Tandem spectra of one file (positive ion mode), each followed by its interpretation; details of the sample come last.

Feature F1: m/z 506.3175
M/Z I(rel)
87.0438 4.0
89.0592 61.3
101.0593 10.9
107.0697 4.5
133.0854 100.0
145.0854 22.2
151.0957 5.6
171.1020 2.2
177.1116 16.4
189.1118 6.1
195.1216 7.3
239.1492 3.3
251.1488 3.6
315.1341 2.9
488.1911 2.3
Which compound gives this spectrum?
C21H48NO12+; most likely C21H44O12 as [M+NH4]+. No structure assigned. tR 3.4 min.
Candidates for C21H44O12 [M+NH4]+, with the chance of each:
OCCOCCOCCOCCOCCOCC(O)COCCOCCOCCOCCO (in silico), p=0.06
OCCOCCOCCOCCOCCOCCOCC(O)COCCOCCOCCO (in silico), p=0.06
something else, p=0.88
Peaks:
89.0592 = C4H9O2+
101.0593 = C5H9O2+
107.0697 = C4H11O3+
133.0854 = C6H13O3+
145.0854 = C7H13O3+
151.0957 = C6H15O4+
177.1116 = C8H17O4+
189.1118 = C9H17O4+
195.1216 = C8H19O5+

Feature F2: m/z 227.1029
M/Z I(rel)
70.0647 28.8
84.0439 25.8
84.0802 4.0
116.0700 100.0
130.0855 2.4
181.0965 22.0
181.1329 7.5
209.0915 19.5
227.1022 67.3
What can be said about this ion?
C10H14N2O4, seen as [M+H]+. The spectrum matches PyroGlu-Pro, O=C1CCC(C(=O)N2CCCC2C(=O)O)N1 (MSI level 2). Isomers are not excluded. Class: Organic acids and derivatives > Carboxylic acids and derivatives. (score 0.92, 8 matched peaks). tR 1.5 min.
Peaks:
70.0647 = C4H8N+ pyrrolinium (proline/pyrrolidine immonium)
84.0439 = C4H6NO+ from *C1CCC(=O)N1
84.0802 = C5H10N+ (C5H5NO4 lost)
116.0700 = C5H10NO2+ (C5H5NO2 lost)
181.0965 = C9H13N2O2+ (CH2O2 lost)
209.0915 = C10H13N2O3+ (H2O lost)
227.1022 = C10H15N2O4+ (precursor)

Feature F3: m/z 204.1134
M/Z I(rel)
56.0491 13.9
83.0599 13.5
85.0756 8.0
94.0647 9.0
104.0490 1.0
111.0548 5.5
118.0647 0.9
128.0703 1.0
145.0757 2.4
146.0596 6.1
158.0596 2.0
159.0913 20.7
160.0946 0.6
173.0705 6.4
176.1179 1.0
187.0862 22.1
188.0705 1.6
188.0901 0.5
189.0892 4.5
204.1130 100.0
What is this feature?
[M+H]+ of 4-Aminoantipyrine (C11H13N3O); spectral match. Cc1c(N)c(=O)n(-c2ccccc2)n1C A positional isomer or stereoisomer could give the same spectrum. Belongs to Azoles. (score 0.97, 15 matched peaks). tR 2.3 min.
Peaks:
56.0491 = C3H6N+ (C8H8N2O lost)
83.0599 = C4H7N2+ (C7H7NO lost)
85.0756 = C4H9N2+ (C7H5NO lost)
94.0647 = C6H8N+ (C5H6N2O lost)
104.0490 = C7H6N+ (C4H8N2O lost)
111.0548 = C5H7N2O+ (C6H7N lost)
118.0647 = C8H8N+ (C3H6N2O lost)
145.0757 = C9H9N2+ (C2H5NO lost)
146.0596 = C9H8NO+ (C2H6N2 lost)
158.0596 = C10H8NO+ (CH6N2 lost)
159.0913 = C10H11N2+ (CH3NO lost)
173.0705 = C10H9N2O+ (CH5N lost)
176.1179 = C10H14N3+ (CO lost)
187.0862 = C11H11N2O+ (NH3 lost)
204.1130 = C11H14N3O+ (precursor)

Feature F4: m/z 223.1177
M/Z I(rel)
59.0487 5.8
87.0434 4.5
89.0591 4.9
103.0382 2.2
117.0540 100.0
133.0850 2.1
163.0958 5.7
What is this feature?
C9H19O6+; most likely C9H18O6 as [M+H]+. No structure assigned. Likely class: Carboxylic acids and derivatives. tR 2.6 min.
Candidates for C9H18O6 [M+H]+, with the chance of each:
methyl 2-[2-[2-(2-hydroxyethoxy)ethoxy]ethoxy]acetate, COC(=O)COCCOCCOCCO, p=0.22
2-[2-(2-hydroxyethoxy)ethoxy]ethyl 2-methoxyacetate, COCC(=O)OCCOCCOCCO, p=0.12
something else, p=0.66
Peaks:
59.0487 = C3H7O+ (C6H12O5 lost)
87.0434 = C4H7O2+ (C5H12O4 lost)
89.0591 = C4H9O2+ (C5H10O4 lost)
117.0540 = C5H9O3+ (C4H10O3 lost)
163.0958 = C7H15O4+ (C2H4O2 lost)

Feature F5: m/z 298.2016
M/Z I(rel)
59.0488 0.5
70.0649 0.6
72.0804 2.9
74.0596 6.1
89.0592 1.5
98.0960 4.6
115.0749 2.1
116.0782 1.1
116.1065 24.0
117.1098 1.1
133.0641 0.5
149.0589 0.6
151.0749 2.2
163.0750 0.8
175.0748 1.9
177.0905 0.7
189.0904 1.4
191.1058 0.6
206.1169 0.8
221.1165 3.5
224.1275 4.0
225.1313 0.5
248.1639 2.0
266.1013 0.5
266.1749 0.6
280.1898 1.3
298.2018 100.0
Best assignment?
C16H28NO4+; most likely C16H27NO4 as [M+H]+. No structure assigned. tR 3.6 min.
Peaks:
72.0804 = C4H10N+
74.0596 = C3H8NO+
98.0960 = C6H12N+
115.0749 = C6H11O2+ (C10H17NO2 lost)
116.1065 = C6H14NO+ (C10H14O3 lost)
151.0749 = C9H11O2+ (C7H17NO2 lost)
221.1165 = C13H17O3+ (C3H11NO lost)
224.1275 = C12H18NO3+ (C4H10O lost)
248.1639 = C15H22NO2+ (CH6O2 lost)
280.1898 = C16H26NO3+ (H2O lost)
298.2018 = C16H28NO4+ (precursor)

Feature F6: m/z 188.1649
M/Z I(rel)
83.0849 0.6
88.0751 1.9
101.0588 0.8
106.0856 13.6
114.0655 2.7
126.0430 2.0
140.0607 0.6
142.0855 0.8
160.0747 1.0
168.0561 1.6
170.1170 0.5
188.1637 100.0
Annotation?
C10H22NO2+; most likely C10H21NO2 as [M+H]+. No structure assigned. tR 1.6 min.
Candidates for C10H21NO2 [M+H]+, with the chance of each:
Cyclohexyldiethanolamine, OCCN(CCO)C1CCCCC1, p=0.29
something else, p=0.71
Peaks:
83.0849 = C6H11+ (C4H11NO2 lost)
88.0751 = C4H10NO+ (C6H12O lost)
101.0588 = C5H9O2+ (C5H13N lost)
106.0856 = C4H12NO2+ (C6H10 lost)
188.1637 = C10H22NO2+ (precursor)

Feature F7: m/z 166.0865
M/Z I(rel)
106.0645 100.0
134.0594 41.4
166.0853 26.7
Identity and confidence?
C9H12NO2+; most likely C9H11NO2 as [M+H]+. No structure assigned. tR 3.3 min.
Candidates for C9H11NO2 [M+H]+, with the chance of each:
methyl 3-pyridin-2-ylpropanoate, COC(=O)CCc1ccccn1, p=0.30
1-methoxy-3-pyridin-2-ylpropan-2-one, COCC(=O)Cc1ccccn1, p=0.06
methyl 2-(2-aminophenyl)acetate, COC(=O)Cc1ccccc1N, p=0.05
something else, p=0.59
Peaks:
106.0645 = C7H8N+ (C2H4O2 lost)
134.0594 = C8H8NO+ (CH4O lost)
166.0853 = C9H12NO2+ (precursor)

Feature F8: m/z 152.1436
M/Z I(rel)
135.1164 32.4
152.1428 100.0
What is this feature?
Ion formula C10H18N+; adduct and structure open. tR 3.6 min.
Peaks:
135.1164 = C10H15+ (NH3 lost)
152.1428 = C10H18N+ (precursor)

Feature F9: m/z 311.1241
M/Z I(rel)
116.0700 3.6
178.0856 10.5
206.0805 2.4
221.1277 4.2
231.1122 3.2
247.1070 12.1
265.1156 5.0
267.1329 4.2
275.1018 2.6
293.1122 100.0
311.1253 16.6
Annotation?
C14H19N2O6+; most likely C14H18N2O6 as [M+H]+. No structure assigned. tR 1.6 min.
Candidates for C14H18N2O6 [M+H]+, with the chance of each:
O=C(O)CCCNC1=CC(=O)C(NCCCC(=O)O)=CC1=O, p=0.14
O=C(O)CCCCNC=CC1=CC(C(=O)O)=NC(C(=O)O)C1 (in silico), p=0.06
something else, p=0.80
Peaks:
178.0856 = C10H12NO2+ (C4H7NO4 lost)
221.1277 = C12H17N2O2+ (C2H2O4 lost)
247.1070 = C13H15N2O3+ (CH2O2 + H2O lost)
267.1329 = C13H19N2O4+ (CO2 lost)
293.1122 = C14H17N2O5+ (H2O lost)
311.1253 = C14H19N2O6+ (precursor)

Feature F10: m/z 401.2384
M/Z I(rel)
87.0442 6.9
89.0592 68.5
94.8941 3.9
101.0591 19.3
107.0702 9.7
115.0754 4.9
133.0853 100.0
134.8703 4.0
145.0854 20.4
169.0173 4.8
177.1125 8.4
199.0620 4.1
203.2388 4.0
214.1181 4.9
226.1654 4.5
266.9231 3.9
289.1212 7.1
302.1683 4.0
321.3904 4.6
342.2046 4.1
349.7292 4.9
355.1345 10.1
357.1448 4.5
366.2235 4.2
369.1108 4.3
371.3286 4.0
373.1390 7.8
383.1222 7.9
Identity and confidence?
C17H37O10+; most likely C17H36O10 as [M+H]+. No structure assigned. tR 3.1 min.
Candidates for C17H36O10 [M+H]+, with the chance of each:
OCCOCCOCCOCCOCC(O)COCCOCCOCCO (in silico), p=0.08
OCCOCCOCCOCCOCC(CO)OCCOCCOCCO (in silico), p=0.03
something else, p=0.89
Peaks:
87.0442 = C4H7O2+
89.0592 = C4H9O2+
101.0591 = C5H9O2+
107.0702 = C4H11O3+
115.0754 = C6H11O2+
133.0853 = C6H13O3+
145.0854 = C7H13O3+

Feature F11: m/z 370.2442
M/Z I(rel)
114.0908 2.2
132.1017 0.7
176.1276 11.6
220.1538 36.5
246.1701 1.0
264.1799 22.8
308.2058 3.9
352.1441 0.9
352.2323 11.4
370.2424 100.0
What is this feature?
Ion formula C16H36NO8+; adduct and structure open. tR 1.9 min.
Peaks:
114.0908 = C6H12NO+
176.1276 = C8H18NO3+ (C8H18O5 lost)
220.1538 = C10H22NO4+ (C6H14O4 lost)
264.1799 = C12H26NO5+ (C4H10O3 lost)
308.2058 = C14H30NO6+ (C2H6O2 lost)
352.2323 = C16H34NO7+ (H2O lost)
370.2424 = C16H36NO8+ (precursor)

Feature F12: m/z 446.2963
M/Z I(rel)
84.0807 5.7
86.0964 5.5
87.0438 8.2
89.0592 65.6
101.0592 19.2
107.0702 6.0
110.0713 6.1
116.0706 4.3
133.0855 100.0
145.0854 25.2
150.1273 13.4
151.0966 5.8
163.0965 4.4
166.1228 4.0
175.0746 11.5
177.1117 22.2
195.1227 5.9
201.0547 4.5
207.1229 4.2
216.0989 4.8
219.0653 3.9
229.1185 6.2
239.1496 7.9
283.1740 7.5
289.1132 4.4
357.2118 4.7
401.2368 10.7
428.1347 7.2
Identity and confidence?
C19H44NO10+; most likely C19H40O10 as [M+NH4]+. No structure assigned. tR 3.1 min.
Peaks:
87.0438 = C4H7O2+
89.0592 = C4H9O2+
101.0592 = C5H9O2+
107.0702 = C4H11O3+
133.0855 = C6H13O3+
145.0854 = C7H13O3+
150.1273 = C10H16N+
151.0966 = C6H15O4+
163.0965 = C7H15O4+
166.1228 = C10H16NO+
175.0746 = C11H11O2+
177.1117 = C8H17O4+
195.1227 = C8H19O5+
283.1740 = C12H27O7+ (C7H17NO3 lost)
357.2118 = C15H33O9+ (C4H11NO lost)
401.2368 = C17H37O10+ (C2H7N lost)

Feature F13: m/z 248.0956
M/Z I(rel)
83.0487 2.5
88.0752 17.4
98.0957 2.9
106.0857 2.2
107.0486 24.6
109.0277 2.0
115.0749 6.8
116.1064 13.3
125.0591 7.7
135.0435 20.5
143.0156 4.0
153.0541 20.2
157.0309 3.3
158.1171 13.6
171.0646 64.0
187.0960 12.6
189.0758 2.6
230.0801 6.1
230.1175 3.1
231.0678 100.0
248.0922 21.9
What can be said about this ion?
Ion formula probably C10H18NO4S+. tR 2.0 min.
Peaks:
107.0486 = C7H7O+ (C3H11NO3S lost)
115.0749 = C6H11O2+ (C4H7NO2S lost)
125.0591 = C7H9O2+ (C3H9NO2S lost)
135.0435 = C8H7O2+ (C2H11NO2S lost)
143.0156 = C6H7O2S+ (C4H11NO2 lost)
153.0541 = C8H9O3+ (C2H9NOS lost)
158.1171 = C8H16NO2+ (C2H2O2S lost)
171.0646 = C8H11O4+ (C2H7NS lost)
187.0960 = C9H15O4+ (CH3NS lost)
231.0678 = C10H15O4S+ (NH3 lost)
248.0922 = C10H18NO4S+ (precursor)

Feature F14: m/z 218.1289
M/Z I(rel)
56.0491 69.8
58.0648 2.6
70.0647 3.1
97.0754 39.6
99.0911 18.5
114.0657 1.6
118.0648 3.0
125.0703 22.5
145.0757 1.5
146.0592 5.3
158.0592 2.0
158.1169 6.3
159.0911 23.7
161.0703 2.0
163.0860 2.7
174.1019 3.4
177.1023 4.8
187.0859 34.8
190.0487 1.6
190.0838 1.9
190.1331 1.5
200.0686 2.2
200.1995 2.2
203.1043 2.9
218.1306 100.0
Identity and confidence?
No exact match. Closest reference: Isopyrin, Cc1c(NC(C)C)c(=O)n(-c2ccccc2)n1C ([M+H]+ 246.1601), shifted by -28.0313 (-C2H4). Likely C12H15N3O, observed as [M+H]+. The formula is firmer than the structure. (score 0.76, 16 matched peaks). tR 2.2 min.
Peaks:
56.0491 = C3H6N+ (C9H10N2O lost)
58.0648 = C3H8N+ (C9H8N2O lost)
70.0647 = C4H8N+ (C8H8N2O lost)
97.0754 = C5H9N2+ (C7H7NO lost)
99.0911 = C5H11N2+ (C7H5NO lost)
118.0648 = C8H8N+ (C4H8N2O lost)
125.0703 = C6H9N2O+ (C6H7N lost)
146.0592 = C9H8NO+ (C3H8N2 lost)
159.0911 = C10H11N2+ (C2H5NO lost)
161.0703 = C9H9N2O+ (C3H7N lost)
163.0860 = C9H11N2O+ (C3H5N lost)
177.1023 = C10H13N2O+ (C2H3N lost)
187.0859 = C11H11N2O+ (CH5N lost)

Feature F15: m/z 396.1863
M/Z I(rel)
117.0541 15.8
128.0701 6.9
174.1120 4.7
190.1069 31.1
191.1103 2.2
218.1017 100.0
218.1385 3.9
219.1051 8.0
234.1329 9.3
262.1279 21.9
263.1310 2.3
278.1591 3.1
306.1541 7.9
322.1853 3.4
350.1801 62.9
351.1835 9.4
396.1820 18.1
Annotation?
Ion formula C16H30NO10+; adduct and structure open. Likely class: Carboxylic acids and derivatives. tR 2.8 min.
Peaks:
117.0541 = C5H9O3+
128.0701 = C6H10NO2+
174.1120 = C8H16NO3+
190.1069 = C8H16NO4+
218.1017 = C9H16NO5+ (C7H14O5 lost)
234.1329 = C10H20NO5+ (C6H10O5 lost)
262.1279 = C11H20NO6+ (C5H10O4 lost)
306.1541 = C13H24NO7+ (C3H6O3 lost)
350.1801 = C15H28NO8+ (CH2O2 lost)
396.1820 = C16H30NO10+ (precursor)

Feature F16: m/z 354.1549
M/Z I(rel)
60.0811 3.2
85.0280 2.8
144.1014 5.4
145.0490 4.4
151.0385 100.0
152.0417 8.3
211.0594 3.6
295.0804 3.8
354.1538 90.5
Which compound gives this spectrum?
Ion formula C17H24NO7+; adduct and structure open. tR 2.8 min.
Peaks:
144.1014 = C7H14NO2+
145.0490 = C6H9O4+
151.0385 = C8H7O3+
354.1538 = C17H24NO7+ (precursor)

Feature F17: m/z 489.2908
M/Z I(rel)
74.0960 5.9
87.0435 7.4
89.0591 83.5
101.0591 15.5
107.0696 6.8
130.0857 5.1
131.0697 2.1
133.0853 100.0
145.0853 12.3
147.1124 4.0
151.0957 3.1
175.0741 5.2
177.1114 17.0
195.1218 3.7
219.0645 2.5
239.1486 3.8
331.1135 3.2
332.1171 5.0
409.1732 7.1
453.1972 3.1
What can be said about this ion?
C21H45O12+; most likely C21H44O12 as [M+H]+. No structure assigned. tR 3.4 min.
Candidates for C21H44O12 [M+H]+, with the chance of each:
OCCOCCOCCOCCOCCOCCOCC(O)COCCOCCOCCO (in silico), p=0.06
OCCOCCOCCOCCOCCOCC(O)COCCOCCOCCOCCO (in silico), p=0.04
something else, p=0.90
Peaks:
87.0435 = C4H7O2+
89.0591 = C4H9O2+
101.0591 = C5H9O2+
107.0696 = C4H11O3+
133.0853 = C6H13O3+
145.0853 = C7H13O3+
175.0741 = C11H11O2+
177.1114 = C8H17O4+

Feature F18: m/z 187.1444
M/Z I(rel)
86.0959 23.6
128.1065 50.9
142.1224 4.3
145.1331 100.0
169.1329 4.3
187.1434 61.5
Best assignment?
C9H18N2O2, seen as [M+H]+; assigned to N-(5-acetamidopentyl)acetamide, CC(=O)NCCCCCNC(C)=O. Likely class: Carboxylic acids and derivatives. tR 2.0 min.
Candidates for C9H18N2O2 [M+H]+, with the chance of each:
N-(5-acetamidopentyl)acetamide, CC(=O)NCCCCCNC(C)=O, p=1.00
something else, p=0.00
Peaks:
86.0959 = C5H12N+ (C4H7NO2 lost)
128.1065 = C7H14NO+ from *CCCCCNC(C)=O
142.1224 = C8H16NO+ (CH3NO lost)
145.1331 = C7H17N2O+ (C2H2O lost)
169.1329 = C9H17N2O+ (H2O lost)
187.1434 = C9H19N2O2+ (precursor)

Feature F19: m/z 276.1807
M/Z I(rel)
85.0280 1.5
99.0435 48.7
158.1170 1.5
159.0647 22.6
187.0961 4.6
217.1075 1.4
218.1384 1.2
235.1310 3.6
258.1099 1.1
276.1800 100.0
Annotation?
Ion formula C13H26NO5+; adduct and structure open. tR 2.1 min.
Peaks:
99.0435 = C5H7O2+ (C8H19NO3 lost)
159.0647 = C7H11O4+ (C6H15NO lost)
187.0961 = C9H15O4+ (C4H11NO lost)
276.1800 = C13H26NO5+ (precursor)

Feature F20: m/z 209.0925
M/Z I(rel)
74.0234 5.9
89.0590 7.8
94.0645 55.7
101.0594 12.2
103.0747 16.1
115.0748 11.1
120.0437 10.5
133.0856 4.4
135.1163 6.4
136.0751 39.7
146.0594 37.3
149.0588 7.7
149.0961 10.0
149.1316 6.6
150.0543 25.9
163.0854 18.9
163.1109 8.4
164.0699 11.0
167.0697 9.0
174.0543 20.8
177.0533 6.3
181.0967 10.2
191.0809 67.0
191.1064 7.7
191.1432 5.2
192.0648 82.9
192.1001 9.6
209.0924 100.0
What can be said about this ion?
Formula C10H12N2O3, ion [M+H]+. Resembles Kynurenine (Nc1ccccc1C(=O)CC(N)C(=O)O) but not peak for peak; possibly an isomer. Class: Organic oxygen compounds > Organooxygen compounds. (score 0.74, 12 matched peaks). tR 1.4 min.
Peaks:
74.0234 = C2H4NO2+ (C8H9NO lost)
94.0645 = C6H8N+ (C4H5NO3 lost)
120.0437 = C7H6NO+ (C3H7NO2 lost)
136.0751 = C8H10NO+ (C2H3NO2 lost)
146.0594 = C9H8NO+ (CH5NO2 lost)
150.0543 = C8H8NO2+ (C2H5NO lost)
163.0854 = C9H11N2O+ (CH2O2 lost)
164.0699 = C9H10NO2+ (CH3NO lost)
174.0543 = C10H8NO2+ (H2O + NH3 lost)
192.0648 = C10H10NO3+ (NH3 lost)
209.0924 = C10H13N2O3+ (precursor)

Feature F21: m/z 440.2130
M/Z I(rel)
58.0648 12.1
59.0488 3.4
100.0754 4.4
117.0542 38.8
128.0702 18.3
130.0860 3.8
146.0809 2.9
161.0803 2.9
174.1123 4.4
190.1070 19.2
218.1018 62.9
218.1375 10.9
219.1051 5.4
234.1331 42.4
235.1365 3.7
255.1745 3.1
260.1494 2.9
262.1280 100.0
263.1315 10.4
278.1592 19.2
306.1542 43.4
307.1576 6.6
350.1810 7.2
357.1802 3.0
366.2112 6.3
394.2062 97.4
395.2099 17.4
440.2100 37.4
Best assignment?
Ion formula C18H34NO11+; adduct and structure open. Likely class: Carboxylic acids and derivatives. tR 3.2 min.
Peaks:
58.0648 = C3H8N+
100.0754 = C5H10NO+
117.0542 = C5H9O3+
128.0702 = C6H10NO2+
174.1123 = C8H16NO3+
190.1070 = C8H16NO4+
218.1018 = C9H16NO5+
218.1375 = C10H20NO4+
234.1331 = C10H20NO5+
262.1280 = C11H20NO6+ (C7H14O5 lost)
278.1592 = C12H24NO6+ (C6H10O5 lost)
306.1542 = C13H24NO7+ (C5H10O4 lost)
366.2112 = C16H32NO8+ (C2H2O3 lost)
394.2062 = C17H32NO9+ (CH2O2 lost)
440.2100 = C18H34NO11+ (precursor)

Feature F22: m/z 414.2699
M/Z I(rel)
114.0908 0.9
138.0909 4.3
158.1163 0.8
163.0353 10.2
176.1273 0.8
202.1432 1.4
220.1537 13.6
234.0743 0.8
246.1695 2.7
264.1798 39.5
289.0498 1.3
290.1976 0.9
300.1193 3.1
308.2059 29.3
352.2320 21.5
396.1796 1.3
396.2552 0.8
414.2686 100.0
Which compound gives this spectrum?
C18H40NO9+; most likely C18H39NO9 as [M+H]+. No structure assigned. tR 2.2 min.
Peaks:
138.0909 = C8H12NO+
220.1537 = C10H22NO4+ (C8H18O5 lost)
264.1798 = C12H26NO5+ (C6H14O4 lost)
308.2059 = C14H30NO6+ (C4H10O3 lost)
352.2320 = C16H34NO7+ (C2H6O2 lost)
414.2686 = C18H40NO9+ (precursor)

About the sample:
Source given for the study: environmental samples
MS platform: LTQ Orbitrap Elite
Study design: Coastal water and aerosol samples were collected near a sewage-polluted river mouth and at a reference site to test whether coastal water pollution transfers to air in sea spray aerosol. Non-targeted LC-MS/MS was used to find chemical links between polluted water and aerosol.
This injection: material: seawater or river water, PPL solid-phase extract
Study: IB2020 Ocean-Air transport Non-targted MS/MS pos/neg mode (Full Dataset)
